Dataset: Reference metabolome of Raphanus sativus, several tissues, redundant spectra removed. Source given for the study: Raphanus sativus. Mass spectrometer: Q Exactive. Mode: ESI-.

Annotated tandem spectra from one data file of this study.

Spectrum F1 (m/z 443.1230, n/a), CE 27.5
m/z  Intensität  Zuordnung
59.0138  184  C2H3O2-
71.0139  126  C3H3O2-
79.9575  56
85.0296  40  C4H5O2-
96.9602  960  HO4S-
103.0038  91  C3H3O4-
115.0038  58  C4H3O4-
171.1027  40  C9H15O3-
211.1339  90  C12H19O3-
229.1442  64  C12H21O4-
327.2178  534
328.2214  49
357.1225  999  C13H25O9S-
358.1256  85
399.1331  376  C15H27O10S-
443.1230  259  precursor
Ion C16H27O12S-, likely [M-H]- of C16H28O12S; structure open. (p = 0.97)

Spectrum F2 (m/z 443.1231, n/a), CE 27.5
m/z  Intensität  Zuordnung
59.0139  148  C2H3O2-
79.9574  49
96.9602  970  HO4S-
103.0038  94  C3H3O4-
357.1225  999  C13H25O9S-
358.1261  83
399.1331  366  C15H27O10S-
443.1229  269  precursor
Ion C16H27O12S-, likely [M-H]- of C16H28O12S; structure open. (p = 0.99)

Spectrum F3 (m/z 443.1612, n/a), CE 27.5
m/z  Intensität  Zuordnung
58.0298  132  C2H4NO-
59.0138  173  C2H3O2-
71.0139  134  C3H3O2-
74.0248  323  C2H4NO2-
86.0247  129  C3H4NO2-
87.0564  61  C3H7N2O-
93.0346  71  C6H5O-
96.9601  683  HO4S-
99.0564  261  C4H7N2O-
103.0036  63  C3H3O4-
109.0408  58  C5H5N2O-
115.0037  123  C4H3O4-
119.0505  138  C8H7O-
125.0295  106
127.0514  71  C5H7N2O2-
128.0355  727  C5H6NO3-
133.0145  117  C4H5O5-
135.0565  59  C7H7N2O-
140.0538  68  C7H10NS-
143.0462  999  C5H7N2O3-
146.0464  130  C5H8NO4-
153.0670  65  C7H9N2O2-
163.0400  79  C9H7O3-
166.0983  55  C8H12N3O-
170.0641  104  C8H12NOS-
179.0467  234  C8H7N2O3-
210.0885  257  C9H12N3O3-
254.0783  452  C10H12N3O5-
272.0887  723  C10H14N3O6-
283.0966  84
314.1172  73
327.0875  263
357.0863  570
399.0959  235
425.1498  85
443.1610  783  precursor
Ion C18H27N4O7S-, likely [M-H]- of C18H28N4O7S; structure open. Class: Carboxylic acids and derivatives. (p = 0.91)

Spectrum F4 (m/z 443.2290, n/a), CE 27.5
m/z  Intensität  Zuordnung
57.0344  40  C3H5O-
59.0138  965  C2H3O2-
61.9884  120
71.0139  659  C3H3O2-
72.9931  65  C2HO3-
73.0295  341  C3H5O2-
79.9573  48
83.0141  153  C4H3O2-
85.0294  118  C4H5O2-
87.0090  42  C3H3O3-
89.0246  104  C3H5O3-
95.9524  44
96.9601  283
101.0245  374  C4H5O3-
113.0247  120  C5H5O3-
115.0036  75  C4H3O4-
133.0143  39  C4H5O5-
143.0712  43  C7H11O3-
161.0461  39  C6H9O5-
171.1029  94  C9H15O3-
211.1342  83  C12H19O3-
221.1546  200  C14H21O2-
229.1455  62  C12H21O4-
239.1657  45  C14H23O3-
320.1390  45
327.2177  676  C18H31O5-
328.2213  79
357.1209  90  C16H21O9-
383.2076  145  C20H31O7-
401.2185  313  C20H33O8-
443.2294  999  precursor
Composition C22H35O9-; not identified further. (p = 1.00)

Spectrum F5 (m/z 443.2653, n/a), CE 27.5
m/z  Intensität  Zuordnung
59.0138  999  C2H3O2-
121.0299  41  C7H5O2-
309.2071  75  C18H29O4-
Composition C23H39O8-; not identified further. (p = 0.95)

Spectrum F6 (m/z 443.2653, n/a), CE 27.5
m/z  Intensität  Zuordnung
59.0138  999  C2H3O2-
309.2065  61
Composition C23H39O8-; not identified further. (p = 0.95)

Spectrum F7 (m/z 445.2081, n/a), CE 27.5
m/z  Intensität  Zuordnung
59.0138  999  C2H3O2-
71.0138  120  C3H3O2-
85.0296  40  C4H5O2-
89.0245  132  C3H5O3-
101.0246  79  C4H5O3-
113.0247  72  C5H5O3-
119.0352  62  C4H7O4-
209.1183  110  C12H17O3-
269.0456  82
Ion C21H33O10-, likely [M-H]- of C21H34O10; structure open. (p = 0.83)

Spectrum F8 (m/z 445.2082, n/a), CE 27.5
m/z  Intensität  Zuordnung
59.0139  304  C2H3O2-
61.9882  23
71.0139  193  C3H3O2-
71.0501  22  C4H7O-
72.9929  18  C2HO3-
73.0294  32  C3H5O2-
79.9574  21
83.0140  17  C4H3O2-
83.0502  21  C5H7O-
85.0296  71  C4H5O2-
87.0088  17  C3H3O3-
89.0245  79  C3H5O3-
95.0142  13  C5H3O2-
95.0501  13  C6H7O-
95.9523  14
96.9602  182
101.0245  84  C4H5O3-
101.0608  50  C5H9O2-
113.0246  54  C5H5O3-
115.0039  14  C4H3O4-
116.0508  18
119.0351  14  C4H7O4-
133.0144  14  C4H5O5-
134.0376  13
135.0453  13  C8H7O2-
149.0971  28  C10H13O-
179.1436  13  C12H19O-
181.0872  126  C10H13O3-
209.1191  15  C12H17O3-
211.0977  31  C11H15O4-
265.1439  26
283.1553  208  C15H23O5-
284.1580  18
309.1479  15
324.1890  14
445.2076  999  precursor
Ion C21H33O10-, likely [M-H]- of C21H34O10; structure open. (p = 0.99)

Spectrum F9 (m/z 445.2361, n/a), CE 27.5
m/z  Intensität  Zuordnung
78.9591  219  O3P-
110.9854  145  CH4O4P-
167.0115  158  C4H8O5P-
277.2172  999  C18H29O2-
278.2207  103
445.2358  197  precursor
Ion C22H38O7P-, likely [M-H]- of C22H39O7P; structure open. Class: Glycerophospholipids. (p = 0.98).
Candidates for C22H39O7P [M-H]-, with the chance of each: CCC=CCC=CCC=CCCCCCCCC(=O)OCC(O)COP(=O)(O)OC (in silico) (0.13) | CCC=CCC=CCC=CCCCCCCCC(=O)OC(CO)COP(=O)(O)OC (in silico) (0.04) | not listed (0.83)

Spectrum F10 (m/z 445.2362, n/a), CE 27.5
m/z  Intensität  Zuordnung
78.9591  85  O3P-
110.9853  57  CH4O4P-
185.0219  42  C4H10O6P-
277.2173  999  C18H29O2-
278.2207  112
445.2360  82  precursor
Ion C22H38O7P-, likely [M-H]- of C22H39O7P; structure open. Class: Glycerophospholipids. (p = 0.98).
Candidates for C22H39O7P [M-H]-, with the chance of each: CCC=CCC=CCC=CCCCCCCCC(=O)OCC(O)COP(=O)(O)OC (in silico) (0.13) | CCC=CCC=CCC=CCCCCCCCC(=O)OC(CO)COP(=O)(O)OC (in silico) (0.04) | not listed (0.83)

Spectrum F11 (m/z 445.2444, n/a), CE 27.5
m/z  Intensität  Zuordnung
59.0138  844  C2H3O2-
71.0139  464  C3H3O2-
73.0295  360  C3H5O2-
83.0140  107  C4H3O2-
85.0295  59  C4H5O2-
89.0245  140  C3H5O3-
96.9602  35
101.0245  357  C4H5O3-
113.0245  117  C5H5O3-
116.0505  54
119.0353  51  C4H7O4-
161.0452  38  C6H9O5-
223.1704  341  C14H23O2-
385.2233  139  C20H33O7-
403.2335  291
404.2379  36
445.2444  999  precursor
Composition C22H37O9-; not identified further. (p = 1.00)

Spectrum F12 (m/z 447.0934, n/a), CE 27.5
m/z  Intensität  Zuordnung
227.0350  803  C13H7O4-
228.0387  54
255.0299  994
256.0352  127
284.0327  590  C15H8O6-•
285.0400  273
447.0934  999  precursor
Neutral formula C21H20O11 ([M-H]-); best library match Kaempferol-3-O-glucoside, SMILES O=c1c(OC2OC(CO)C(O)C(O)C2O)c(-c2ccc(O)cc2)oc2cc(O)cc(O)c12. Isomers are not excluded. Belongs to Flavonoids.
